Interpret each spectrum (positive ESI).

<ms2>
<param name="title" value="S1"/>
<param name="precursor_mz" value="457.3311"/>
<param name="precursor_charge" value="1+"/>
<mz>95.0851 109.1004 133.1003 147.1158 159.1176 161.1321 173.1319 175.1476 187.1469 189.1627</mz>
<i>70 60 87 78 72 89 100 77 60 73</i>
<assignment>"C7H11+" "C8H13+" "C10H13+" "C11H15+" "" "C12H17+" "C13H17+" "C13H19+" "C14H19+" "C14H21+"</assignment>
</ms2>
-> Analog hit: Platanic acid | CC(=O)C1CCC2(C(=O)O)CCC3(C)C(CCC4C5(C)CCC(O)C(C)(C)C5CCC43C)C12 | [M+H]+ | delta -2.0157 | -H2. (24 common, 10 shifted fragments) Likely C29H44O4, observed as [M+H]+. Reads as two fewer hydrogens (one more ring or double bond). The scaffold is a hypothesis. It comes off at 5.3 min.

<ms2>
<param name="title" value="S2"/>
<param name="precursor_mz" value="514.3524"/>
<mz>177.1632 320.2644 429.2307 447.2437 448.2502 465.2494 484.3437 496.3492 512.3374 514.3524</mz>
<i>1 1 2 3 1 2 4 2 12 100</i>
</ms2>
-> Not annotated. It comes off at 5.5 min.

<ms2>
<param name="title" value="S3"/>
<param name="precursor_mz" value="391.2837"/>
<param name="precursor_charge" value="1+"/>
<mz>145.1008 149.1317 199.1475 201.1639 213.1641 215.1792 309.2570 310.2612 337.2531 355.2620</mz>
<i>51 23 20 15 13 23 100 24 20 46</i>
<assignment>"C11H13+" "C11H17+" "C15H19+" "C15H21+" "C16H21+" "C16H23+" "C23H33+ (loss of CH6O4)" "" "C24H33O+ (loss of 3 H2O)" "C24H35O2+ (loss of 2 H2O)"</assignment>
</ms2>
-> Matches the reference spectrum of 12-Ketolithocholic acid. Formula C24H38O4, ion [M+H]+, structure CC(CCC(=O)O)C1CCC2C3CCC4CC(O)CCC4(C)C3CC(=O)C12C. It comes off at 5.6 min.

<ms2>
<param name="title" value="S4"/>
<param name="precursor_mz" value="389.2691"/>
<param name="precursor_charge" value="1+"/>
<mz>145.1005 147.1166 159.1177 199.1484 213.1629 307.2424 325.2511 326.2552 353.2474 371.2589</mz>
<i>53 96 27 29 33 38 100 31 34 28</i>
<assignment>"C11H13+" "C11H15+" "" "C15H19+" "C16H21+" "C23H31+ (loss of CH6O4)" "C23H33O+ (loss of CH2O2 + H2O)" "" "C24H33O2+ (loss of 2 H2O)" "C24H35O3+ (loss of H2O)"</assignment>
</ms2>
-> Composition C24H37O4+; not identified further. Confidence 1.00. It comes off at 5.7 min.

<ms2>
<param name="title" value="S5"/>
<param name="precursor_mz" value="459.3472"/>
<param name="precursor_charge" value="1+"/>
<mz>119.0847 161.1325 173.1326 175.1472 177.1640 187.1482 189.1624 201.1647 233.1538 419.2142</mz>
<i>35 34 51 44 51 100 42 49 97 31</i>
<assignment>"C9H11+" "C12H17+" "C13H17+" "C13H19+" "C13H21+" "C14H19+" "C14H21+" "" "C15H21O2+" ""</assignment>
</ms2>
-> Ion C29H47O4+, likely [M+H]+ of C29H46O4; structure open. Class: Prenol lipids. Confidence 0.97. It comes off at 6.1 min.

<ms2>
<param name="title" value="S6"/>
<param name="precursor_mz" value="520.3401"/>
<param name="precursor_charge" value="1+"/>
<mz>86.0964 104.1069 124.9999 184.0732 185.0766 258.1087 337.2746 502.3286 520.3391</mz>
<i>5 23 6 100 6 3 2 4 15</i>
<assignment>"C5H12N+" "C5H14NO+" "C2H6O4P+" "C5H15NO4P+" "" "" "" "C26H49NO6P+ (loss of H2O)" "precursor"</assignment>
</ms2>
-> Level 3: LPC 18:2 | C26H50NO7P | [M+H]+. It comes off at 6.3 min.

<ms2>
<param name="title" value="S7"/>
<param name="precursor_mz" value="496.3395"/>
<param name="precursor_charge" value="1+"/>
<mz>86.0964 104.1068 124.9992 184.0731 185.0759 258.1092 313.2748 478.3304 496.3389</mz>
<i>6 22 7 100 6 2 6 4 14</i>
<assignment>"C5H12N+" "C5H14NO+" "C2H6O4P+" "C5H15NO4P+" "" "" "" "C24H49NO6P+ (loss of H2O)" "precursor"</assignment>
</ms2>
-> Fragments are those of a lysophosphatidylcholine. Mass fits LPC 16:0, C24H50NO7P, as [M+H]+. The spectrum gives chain length, not branching or attachment site. It comes off at 6.5 min.

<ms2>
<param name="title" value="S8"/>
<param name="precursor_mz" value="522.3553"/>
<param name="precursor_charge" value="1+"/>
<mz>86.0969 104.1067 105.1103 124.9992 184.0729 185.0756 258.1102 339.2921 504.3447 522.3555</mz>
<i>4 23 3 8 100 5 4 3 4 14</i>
<assignment>"" "C5H14NO+" "" "C2H6O4P+" "C5H15NO4P+" "" "" "" "" "precursor"</assignment>
</ms2>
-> Level 3: LPC 18:1 | C26H52NO7P | [M+H]+. Double-bond position and branching are not determined. It comes off at 6.7 min.

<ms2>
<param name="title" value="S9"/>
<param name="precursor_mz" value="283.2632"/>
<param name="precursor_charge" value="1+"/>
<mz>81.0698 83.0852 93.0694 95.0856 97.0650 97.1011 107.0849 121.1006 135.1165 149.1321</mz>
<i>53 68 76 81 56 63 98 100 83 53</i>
<assignment>"C6H9+" "C6H11+" "C7H9+" "C7H11+" "C6H9O+" "C7H13+" "C8H11+" "C9H13+" "C10H15+" "C11H17+"</assignment>
</ms2>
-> Composition C18H35O2+; not identified further. Class: Fatty Acyls. Confidence 1.00. It comes off at 7.0 min.

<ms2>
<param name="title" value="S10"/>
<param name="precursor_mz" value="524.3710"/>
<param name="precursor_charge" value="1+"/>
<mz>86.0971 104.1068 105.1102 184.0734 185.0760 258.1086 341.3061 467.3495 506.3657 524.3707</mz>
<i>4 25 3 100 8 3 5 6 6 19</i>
<assignment>"" "C5H14NO+" "" "C5H15NO4P+" "" "" "" "C24H52O6P+ (loss of C2H3NO)" "" "precursor"</assignment>
</ms2>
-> Fragments are those of a lysophosphatidylcholine. Mass fits LPC 18:0, C26H54NO7P, as [M+H]+. It comes off at 7.2 min.

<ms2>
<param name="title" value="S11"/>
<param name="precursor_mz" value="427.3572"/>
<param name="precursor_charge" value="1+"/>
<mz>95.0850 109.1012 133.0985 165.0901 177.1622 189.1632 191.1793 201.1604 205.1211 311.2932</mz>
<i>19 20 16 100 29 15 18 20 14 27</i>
<assignment>"C7H11+" "C8H13+" "" "C10H13O2+" "" "C14H21+" "C14H23+" "" "C13H17O2+" "C20H39O2+"</assignment>
</ms2>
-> Composition C29H47O2+; not identified further. Confidence 0.99. It comes off at 7.3 min.

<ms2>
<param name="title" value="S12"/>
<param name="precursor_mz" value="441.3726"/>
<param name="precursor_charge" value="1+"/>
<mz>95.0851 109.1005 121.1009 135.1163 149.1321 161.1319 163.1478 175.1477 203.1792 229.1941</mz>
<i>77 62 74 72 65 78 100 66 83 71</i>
<assignment>"C7H11+" "C8H13+" "C9H13+" "C10H15+" "C11H17+" "C12H17+" "C12H19+" "C13H19+" "C15H23+" "C17H25+"</assignment>
</ms2>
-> Soyaspongenol C, C30H48O2, [M+H]+, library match (level 2). SMILES C1(O)CCC2(C)C(CCC3(C)C2CC=C2C4CC(C)(C)C=CC4(C)CCC23C)C1(C)CO. It comes off at 7.3 min.

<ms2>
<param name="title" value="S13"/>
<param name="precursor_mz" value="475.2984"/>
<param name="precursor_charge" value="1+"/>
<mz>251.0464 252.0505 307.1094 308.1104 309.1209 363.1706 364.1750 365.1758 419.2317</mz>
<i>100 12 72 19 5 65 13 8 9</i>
<assignment>"C12H12O4P+" "" "C16H20O4P+" "" "" "C20H28O4P+" "" "" "C24H36O4P+ (loss of C4H8)"</assignment>
</ms2>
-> Ion C28H44O4P+, likely [M+H]+ of C28H43O4P; structure open. Confidence 0.90. It comes off at 7.7 min.
Candidates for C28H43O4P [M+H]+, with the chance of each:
- bis(2,4-ditert-butylphenyl) hydrogen phosphate, CC(C)(C)c1ccc(OP(=O)(O)Oc2ccc(C(C)(C)C)cc2C(C)(C)C)c(C(C)(C)C)c1, p=0.30
- bis(2,6-ditert-butylphenyl) hydrogen phosphate, CC(C)(C)c1cccc(C(C)(C)C)c1OP(=O)(O)Oc1c(C(C)(C)C)cccc1C(C)(C)C, p=0.07
- CC(C)(C)CC(C)(C)c1ccc(OP(=O)(O)Oc2ccc(C(C)(C)CC(C)(C)C)cc2)cc1, p=0.04
- bis(3,5-ditert-butylphenyl) hydrogen phosphate, CC(C)(C)c1cc(OP(=O)(O)Oc2cc(C(C)(C)C)cc(C(C)(C)C)c2)cc(C(C)(C)C)c1, p=0.03
- none of these, p=0.56

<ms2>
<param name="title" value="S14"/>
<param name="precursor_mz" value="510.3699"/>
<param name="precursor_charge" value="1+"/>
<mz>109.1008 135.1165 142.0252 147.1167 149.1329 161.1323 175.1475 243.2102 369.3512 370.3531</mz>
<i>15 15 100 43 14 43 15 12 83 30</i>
<assignment>"C8H13+" "C10H15+" "C2H9NO4P+" "C11H15+" "C11H17+" "C12H17+" "C13H19+" "C18H27+" "C27H45+ (*C1CCC2(C)C(=CCC3C2CCC2(C)C(C(C)CCCC(C)C)CCC32)C1)" ""</assignment>
</ms2>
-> Level 2: C29H52NO4P | [M+H]+ | CC(C)CCCC(C)C1CCC2C3CC=C4CC(OP(=O)(O)OCCN)CCC4(C)C3CCC12C. It comes off at 7.9 min.

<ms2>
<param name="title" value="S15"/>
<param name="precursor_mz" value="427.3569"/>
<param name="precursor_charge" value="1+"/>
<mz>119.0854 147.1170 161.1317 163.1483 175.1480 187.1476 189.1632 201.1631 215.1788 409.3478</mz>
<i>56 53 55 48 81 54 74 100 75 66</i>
<assignment>"C9H11+" "C11H15+" "C12H17+" "C12H19+" "C13H19+" "C14H19+" "C14H21+" "C15H21+" "C16H23+" ""</assignment>
</ms2>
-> Composition C29H47O2+; not identified further. Confidence 1.00. It comes off at 8.2 min.

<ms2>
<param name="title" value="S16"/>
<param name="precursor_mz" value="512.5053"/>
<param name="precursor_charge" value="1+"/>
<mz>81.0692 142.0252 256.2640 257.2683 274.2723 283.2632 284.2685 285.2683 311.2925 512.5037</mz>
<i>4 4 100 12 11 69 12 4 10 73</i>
<assignment>"" "" "C16H34NO+" "" "C16H36NO2+" "C18H35O2+" "" "" "C20H39O2+" "precursor"</assignment>
</ms2>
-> Composition C32H66NO3+; not identified further. Confidence 0.99. It comes off at 8.9 min.

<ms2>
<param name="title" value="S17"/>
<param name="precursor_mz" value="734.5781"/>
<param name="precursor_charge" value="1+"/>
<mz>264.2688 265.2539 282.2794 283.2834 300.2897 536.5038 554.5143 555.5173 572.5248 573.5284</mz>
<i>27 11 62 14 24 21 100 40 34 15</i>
<assignment>"C18H34N+" "" "C18H36NO+" "" "C18H38NO2+" "C34H66NO3+" "C34H68NO4+" "" "C34H70NO5+" ""</assignment>
</ms2>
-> Ion C40H80NO10+, likely [M+H]+ of C40H79NO10; structure open. Confidence 0.97. It comes off at 9.2 min.

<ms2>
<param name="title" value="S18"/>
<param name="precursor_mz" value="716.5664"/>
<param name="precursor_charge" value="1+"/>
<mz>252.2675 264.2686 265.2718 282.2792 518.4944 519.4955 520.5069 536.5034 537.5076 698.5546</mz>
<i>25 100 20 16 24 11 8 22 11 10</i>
<assignment>"C17H34N+" "C18H34N+" "" "C18H36NO+" "C34H64NO2+" "" "C34H66NO2+" "C34H66NO3+" "" "C40H76NO8+ (loss of H2O)"</assignment>
</ms2>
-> Ion C40H78NO9+, likely [M+H]+ of C40H77NO9; structure open. Class: Sphingolipids. Confidence 1.00. It comes off at 9.5 min.

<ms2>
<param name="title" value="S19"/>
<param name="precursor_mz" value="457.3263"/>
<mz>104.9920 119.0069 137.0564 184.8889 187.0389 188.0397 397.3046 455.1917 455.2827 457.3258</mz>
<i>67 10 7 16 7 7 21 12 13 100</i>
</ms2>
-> Not annotated. It comes off at 9.9 min.

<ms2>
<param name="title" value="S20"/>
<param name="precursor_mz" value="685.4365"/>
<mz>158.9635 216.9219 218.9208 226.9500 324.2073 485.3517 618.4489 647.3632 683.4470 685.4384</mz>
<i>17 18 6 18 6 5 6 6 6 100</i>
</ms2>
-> Not annotated. It comes off at 10.3 min.

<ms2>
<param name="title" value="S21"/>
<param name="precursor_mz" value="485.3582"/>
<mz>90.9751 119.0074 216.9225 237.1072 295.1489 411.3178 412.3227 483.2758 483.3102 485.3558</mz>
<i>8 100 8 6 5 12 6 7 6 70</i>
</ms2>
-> Unassigned. It comes off at 10.3 min.

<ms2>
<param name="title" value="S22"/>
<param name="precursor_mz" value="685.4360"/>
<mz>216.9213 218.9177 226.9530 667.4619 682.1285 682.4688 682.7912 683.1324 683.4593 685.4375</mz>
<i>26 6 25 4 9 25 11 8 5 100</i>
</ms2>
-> Not annotated. It comes off at 10.4 min.

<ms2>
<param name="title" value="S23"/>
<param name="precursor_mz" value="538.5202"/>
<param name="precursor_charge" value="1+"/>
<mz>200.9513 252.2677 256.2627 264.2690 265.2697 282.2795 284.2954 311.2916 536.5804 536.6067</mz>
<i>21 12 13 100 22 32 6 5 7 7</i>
<assignment>"" "C17H34N+" "C16H34NO+" "C18H34N+" "" "C18H36NO+" "C18H38NO+" "" "" ""</assignment>
</ms2>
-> Head-group and chain ions give ceramide: Cer 18:1;O2/16:0, C34H67NO3, [M+H]+. Double-bond positions are not determined. It comes off at 10.6 min.

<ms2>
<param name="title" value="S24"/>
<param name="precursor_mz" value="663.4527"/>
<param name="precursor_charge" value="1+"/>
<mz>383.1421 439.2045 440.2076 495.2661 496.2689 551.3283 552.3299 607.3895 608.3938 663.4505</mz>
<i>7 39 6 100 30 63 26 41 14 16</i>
<assignment>"" "" "" "C30H40O4P+" "" "C34H48O4P+" "" "C38H56O4P+ (loss of C4H8)" "" "precursor"</assignment>
</ms2>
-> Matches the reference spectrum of Tris(2,4-di-tert-butylphenyl)phosphate. Formula C42H63O4P, ion [M+H]+, structure CC(C)(C)c1ccc(OP(=O)(Oc2ccc(C(C)(C)C)cc2C(C)(C)C)Oc2ccc(C(C)(C)C)cc2C(C)(C)C)c(C(C)(C)C)c1. Isomers are not excluded. It comes off at 10.9 min.

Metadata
Species: Mus musculus
Acquired on: maXis
This injection: extract: 50% methanol; material: feces; method: C18 reverse phase, positive ESI, Bruker maXis Impact; health: healthy; time: day 10; sex: male; treatment: Salmonella infection
Dataset: SEED - Mouse Fecal Samples
